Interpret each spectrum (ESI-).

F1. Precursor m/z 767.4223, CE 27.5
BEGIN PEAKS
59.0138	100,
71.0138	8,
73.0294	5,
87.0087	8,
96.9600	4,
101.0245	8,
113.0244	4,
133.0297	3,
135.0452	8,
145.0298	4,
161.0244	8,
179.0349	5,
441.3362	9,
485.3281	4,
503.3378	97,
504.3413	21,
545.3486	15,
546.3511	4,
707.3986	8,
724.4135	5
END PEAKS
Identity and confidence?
Composition C40H63O14-; not identified further. Class: Prenol lipids. Confidence 0.98.
Peaks: 59.0138: C2H3O2-; 71.0138: C3H3O2-; 73.0294: C3H5O2-; 87.0087: C3H3O3-; 101.0245: C4H5O3-; 113.0244: C5H5O3-; 135.0452: C8H7O2-; 161.0244: C9H5O3-; 179.0349: C9H7O4-; 503.3378: C30H47O6-; 545.3486: C32H49O7-

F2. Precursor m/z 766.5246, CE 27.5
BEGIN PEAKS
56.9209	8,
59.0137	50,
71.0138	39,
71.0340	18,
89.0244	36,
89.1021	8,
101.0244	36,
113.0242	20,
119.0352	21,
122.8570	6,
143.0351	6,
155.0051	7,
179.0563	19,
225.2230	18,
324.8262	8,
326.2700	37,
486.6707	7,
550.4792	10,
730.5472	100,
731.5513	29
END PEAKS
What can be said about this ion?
C40H77ClNO10-; most likely C40H77NO10 as [M+Cl]-. No structure assigned. Confidence 0.92.
Peaks: 59.0137: C2H3O2-; 71.0138: C3H3O2-; 89.0244: C3H5O3-; 101.0244: C4H5O3-; 113.0242: C5H5O3-; 119.0352: C4H7O4-; 143.0351: C6H7O4-; 179.0563: C6H11O6-; 225.2230: C15H29O-; 326.2700: C19H36NO3-; 730.5472: C40H76NO10-

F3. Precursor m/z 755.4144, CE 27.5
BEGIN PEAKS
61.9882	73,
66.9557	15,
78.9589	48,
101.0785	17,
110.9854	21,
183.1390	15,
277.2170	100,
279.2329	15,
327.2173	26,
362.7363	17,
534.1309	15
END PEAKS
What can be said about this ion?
Not annotated.

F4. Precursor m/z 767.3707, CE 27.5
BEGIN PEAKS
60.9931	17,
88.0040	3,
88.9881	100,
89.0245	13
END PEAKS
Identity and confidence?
Not annotated.

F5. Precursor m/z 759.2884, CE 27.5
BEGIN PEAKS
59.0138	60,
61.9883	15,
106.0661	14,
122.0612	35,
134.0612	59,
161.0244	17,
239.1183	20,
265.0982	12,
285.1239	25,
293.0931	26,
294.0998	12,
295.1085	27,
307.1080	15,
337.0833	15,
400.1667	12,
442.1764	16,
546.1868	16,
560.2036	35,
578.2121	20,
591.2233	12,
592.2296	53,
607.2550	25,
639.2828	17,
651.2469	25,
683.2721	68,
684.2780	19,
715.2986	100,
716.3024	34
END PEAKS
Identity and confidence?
Composition C39H43N4O12-; not identified further. Confidence 0.97.
Peaks: 59.0138: C2H3O2-; 106.0661: C7H8N-; 122.0612: C7H8NO-; 134.0612: C8H8NO-; 161.0244: C9H5O3-; 265.0982: C16H13N2O2-; 293.0931: C17H13N2O3-; 294.0998: C14H16NO6-; 337.0833: C18H13N2O5-; 400.1667: C24H22N3O3-; 442.1764: C23H26N2O7-•; 546.1868: C26H30N2O11-•; 560.2036: C30H30N3O8-; 578.2121: C27H34N2O12-•; 592.2296: C28H36N2O12-•; 683.2721: C37H39N4O9-; 715.2986: C38H43N4O10-

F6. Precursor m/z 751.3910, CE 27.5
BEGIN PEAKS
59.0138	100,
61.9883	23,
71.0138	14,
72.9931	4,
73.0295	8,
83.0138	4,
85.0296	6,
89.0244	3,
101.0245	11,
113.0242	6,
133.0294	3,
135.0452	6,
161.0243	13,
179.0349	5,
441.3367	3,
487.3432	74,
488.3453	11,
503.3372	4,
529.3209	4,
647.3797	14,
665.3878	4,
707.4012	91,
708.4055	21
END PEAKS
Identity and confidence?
Composition C39H59O14-; not identified further. Confidence 0.97.
Peaks: 59.0138: C2H3O2-; 71.0138: C3H3O2-; 73.0295: C3H5O2-; 85.0296: C4H5O2-; 101.0245: C4H5O3-; 113.0242: C5H5O3-; 135.0452: C8H7O2-; 161.0243: C9H5O3-; 179.0349: C9H7O4-; 487.3432: C30H47O5-; 647.3797: C36H55O10-; 707.4012: C38H59O12-

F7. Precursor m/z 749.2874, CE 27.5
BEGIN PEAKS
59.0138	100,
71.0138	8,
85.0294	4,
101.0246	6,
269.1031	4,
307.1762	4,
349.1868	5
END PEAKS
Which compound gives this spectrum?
Formula only (level 4): ion C33H49O19-; adduct uncertain.
Peaks: 59.0138: C2H3O2-; 71.0138: C3H3O2-; 101.0246: C4H5O3-; 307.1762: C14H27O7-; 349.1868: C16H29O8-

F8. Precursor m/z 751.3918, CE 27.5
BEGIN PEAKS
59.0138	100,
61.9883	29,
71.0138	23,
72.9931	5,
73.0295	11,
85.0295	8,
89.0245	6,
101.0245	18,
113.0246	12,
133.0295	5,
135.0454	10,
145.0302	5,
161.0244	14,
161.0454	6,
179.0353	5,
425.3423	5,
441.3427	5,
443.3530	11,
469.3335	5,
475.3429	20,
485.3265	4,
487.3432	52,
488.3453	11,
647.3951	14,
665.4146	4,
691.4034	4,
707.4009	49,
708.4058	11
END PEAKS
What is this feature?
Composition C39H59O14-; not identified further. Confidence 0.97.
Peaks: 59.0138: C2H3O2-; 71.0138: C3H3O2-; 72.9931: C2HO3-; 73.0295: C3H5O2-; 85.0295: C4H5O2-; 89.0245: C3H5O3-; 101.0245: C4H5O3-; 113.0246: C5H5O3-; 133.0295: C8H5O2-; 135.0454: C8H7O2-; 145.0302: C9H5O2-; 161.0244: C9H5O3-; 161.0454: C6H9O5-; 179.0353: C9H7O4-; 425.3423: C29H45O2-; 443.3530: C29H47O3-; 469.3335: C30H45O4-; 475.3429: C29H47O5-; 487.3432: C30H47O5-; 707.4009: C38H59O12-

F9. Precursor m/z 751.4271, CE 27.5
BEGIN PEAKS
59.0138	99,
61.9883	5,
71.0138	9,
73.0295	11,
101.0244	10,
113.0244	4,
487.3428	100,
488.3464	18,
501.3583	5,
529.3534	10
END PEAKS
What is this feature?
Composition C40H63O13-; not identified further. Class: Prenol lipids. Confidence 1.00.
Peaks: 59.0138: C2H3O2-; 71.0138: C3H3O2-; 73.0295: C3H5O2-; 101.0244: C4H5O3-; 113.0244: C5H5O3-; 487.3428: C30H47O5-; 501.3583: C31H49O5-; 529.3534: C32H49O6-

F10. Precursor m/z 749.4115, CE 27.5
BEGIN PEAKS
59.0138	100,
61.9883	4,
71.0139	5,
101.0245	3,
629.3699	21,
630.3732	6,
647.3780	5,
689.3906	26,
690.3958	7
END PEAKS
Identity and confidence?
Composition C40H61O13-; not identified further. Confidence 0.98.
Peaks: 59.0138: C2H3O2-; 71.0139: C3H3O2-; 629.3699: C36H53O9-; 689.3906: C38H57O11-

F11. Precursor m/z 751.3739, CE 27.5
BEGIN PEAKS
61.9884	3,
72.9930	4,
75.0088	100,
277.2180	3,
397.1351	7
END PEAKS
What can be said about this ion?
Not annotated.

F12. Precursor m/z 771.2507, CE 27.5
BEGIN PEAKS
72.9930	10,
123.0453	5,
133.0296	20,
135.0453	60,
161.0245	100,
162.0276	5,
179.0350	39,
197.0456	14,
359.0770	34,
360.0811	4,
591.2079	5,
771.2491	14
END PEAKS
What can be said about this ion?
C38H43O17-; most likely C38H44O17 as [M-H]-. No structure assigned. Confidence 0.90.
Peaks: 72.9930: C2HO3-; 123.0453: C7H7O2-; 133.0296: C8H5O2-; 135.0453: C8H7O2-; 161.0245: C9H5O3-; 179.0350: C9H7O4-; 197.0456: C9H9O5-; 771.2491: precursor

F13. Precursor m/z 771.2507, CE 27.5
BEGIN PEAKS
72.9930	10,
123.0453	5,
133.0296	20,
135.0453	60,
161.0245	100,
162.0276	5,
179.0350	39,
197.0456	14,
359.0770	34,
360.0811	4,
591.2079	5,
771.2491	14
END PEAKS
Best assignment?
C38H43O17-; most likely C38H44O17 as [M-H]-. No structure assigned. Confidence 0.90.
Peaks: 72.9930: C2HO3-; 123.0453: C7H7O2-; 133.0296: C8H5O2-; 135.0453: C8H7O2-; 161.0245: C9H5O3-; 179.0350: C9H7O4-; 197.0456: C9H9O5-; 771.2491: precursor

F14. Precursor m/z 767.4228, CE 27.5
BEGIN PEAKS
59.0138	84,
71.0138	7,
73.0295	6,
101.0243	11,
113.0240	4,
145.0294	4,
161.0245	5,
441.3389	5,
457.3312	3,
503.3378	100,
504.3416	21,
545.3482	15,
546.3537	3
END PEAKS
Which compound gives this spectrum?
Composition C40H63O14-; not identified further. Confidence 0.98.
Peaks: 59.0138: C2H3O2-; 71.0138: C3H3O2-; 73.0295: C3H5O2-; 101.0243: C4H5O3-; 145.0294: C9H5O2-; 161.0245: C9H5O3-; 441.3389: C29H45O3-; 503.3378: C30H47O6-; 545.3482: C32H49O7-

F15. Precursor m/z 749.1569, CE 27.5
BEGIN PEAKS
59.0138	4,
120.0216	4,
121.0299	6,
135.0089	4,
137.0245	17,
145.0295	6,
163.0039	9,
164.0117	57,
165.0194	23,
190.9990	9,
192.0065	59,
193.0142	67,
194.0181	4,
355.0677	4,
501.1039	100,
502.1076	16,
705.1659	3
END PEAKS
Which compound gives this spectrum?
C33H33O20-; most likely C33H34O20 as [M-H]-. No structure assigned. Confidence 0.97.
Peaks: 121.0299: C7H5O2-; 137.0245: C7H5O3-; 145.0295: C9H5O2-; 165.0194: C8H5O4-; 193.0142: C9H5O5-; 501.1039: C24H21O12-

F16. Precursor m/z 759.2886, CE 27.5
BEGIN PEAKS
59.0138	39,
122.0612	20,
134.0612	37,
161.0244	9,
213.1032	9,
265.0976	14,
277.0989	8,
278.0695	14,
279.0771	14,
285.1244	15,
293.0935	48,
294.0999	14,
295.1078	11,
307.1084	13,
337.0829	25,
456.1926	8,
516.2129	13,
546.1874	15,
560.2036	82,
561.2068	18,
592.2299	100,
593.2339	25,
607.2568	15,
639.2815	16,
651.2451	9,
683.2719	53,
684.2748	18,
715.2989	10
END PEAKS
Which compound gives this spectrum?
C39H43N4O12-; most likely C39H44N4O12 as [M-H]-. No structure assigned. Confidence 0.95.
Peaks: 59.0138: C2H3O2-; 122.0612: C7H8NO-; 134.0612: C8H8NO-; 161.0244: C9H5O3-; 213.1032: C13H13N2O-; 277.0989: C17H13N2O2-; 278.0695: C16H10N2O3-•; 285.1244: C16H17N2O3-; 293.0935: C17H13N2O3-; 294.0999: C14H16NO6-; 295.1078: C14H17NO6-•; 337.0829: C18H13N2O5-; 456.1926: C27H26N3O4-; 516.2129: C26H32N2O9-•; 546.1874: C26H30N2O11-•; 560.2036: C30H30N3O8-; 592.2299: C31H34N3O9-; 651.2451: C35H39O12-; 715.2989: C38H43N4O10-

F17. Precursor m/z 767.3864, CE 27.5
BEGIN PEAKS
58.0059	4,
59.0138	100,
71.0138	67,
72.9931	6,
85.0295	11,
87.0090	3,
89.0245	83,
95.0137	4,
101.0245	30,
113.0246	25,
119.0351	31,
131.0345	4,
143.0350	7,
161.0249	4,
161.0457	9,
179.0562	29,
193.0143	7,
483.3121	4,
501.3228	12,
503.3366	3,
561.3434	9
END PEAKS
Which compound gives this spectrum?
C39H59O15-; most likely C39H60O15 as [M-H]-. No structure assigned. Confidence 0.87.
Peaks: 59.0138: C2H3O2-; 71.0138: C3H3O2-; 72.9931: C2HO3-; 85.0295: C4H5O2-; 89.0245: C3H5O3-; 95.0137: C5H3O2-; 101.0245: C4H5O3-; 113.0246: C5H5O3-; 119.0351: C4H7O4-; 143.0350: C6H7O4-; 161.0457: C6H9O5-; 179.0562: C6H11O6-; 193.0143: C9H5O5-; 483.3121: C30H43O5-; 501.3228: C30H45O6-; 561.3434: C32H49O8-

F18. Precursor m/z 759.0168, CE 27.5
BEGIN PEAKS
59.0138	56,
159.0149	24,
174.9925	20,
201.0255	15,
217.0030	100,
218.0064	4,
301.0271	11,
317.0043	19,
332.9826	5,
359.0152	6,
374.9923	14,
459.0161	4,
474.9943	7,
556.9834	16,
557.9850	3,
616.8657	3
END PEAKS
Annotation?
Unknown.

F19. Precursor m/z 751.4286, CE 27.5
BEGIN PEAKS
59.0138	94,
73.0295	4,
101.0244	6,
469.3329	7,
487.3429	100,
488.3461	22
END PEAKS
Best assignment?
Composition C40H63O13-; not identified further. Confidence 1.00.
Peaks: 59.0138: C2H3O2-; 73.0295: C3H5O2-; 101.0244: C4H5O3-; 469.3329: C30H45O4-; 487.3429: C30H47O5-

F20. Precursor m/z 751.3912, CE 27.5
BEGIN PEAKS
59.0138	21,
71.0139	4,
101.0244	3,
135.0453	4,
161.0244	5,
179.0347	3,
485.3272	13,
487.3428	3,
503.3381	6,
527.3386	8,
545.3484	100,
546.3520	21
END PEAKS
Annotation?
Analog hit: Hexopyranose, 1-O-[3-[(6-deoxyhexopyranosyl)oxy]-27-hydroxy-27,28-dioxours-12-en-28-yl]- | CC1CCC2(C(=O)OC3OC(CO)C(O)C(O)C3O)CCC3(C(=O)O)C(=CCC4C5(C)CCC(OC6OC(C)C(O)C(O)C6O)C(C)(C)C5CCC43C)C2C1C | [M-H]- | delta -42.0470 | -C3H6. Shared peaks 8, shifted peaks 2. Likely C39H60O14, observed as [M-H]-. Treat the relationship as a lead only.
Peaks: 59.0138: C2H3O2-; 71.0139: C3H3O2-; 101.0244: C4H5O3-; 545.3484: C32H49O7-

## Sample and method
Organism listed for the study: Perilla frutescens
Mass spectrometer: Q Exactive
Project: Reference metabolome of Perilla frutescens, several tissues, redundant spectra removed
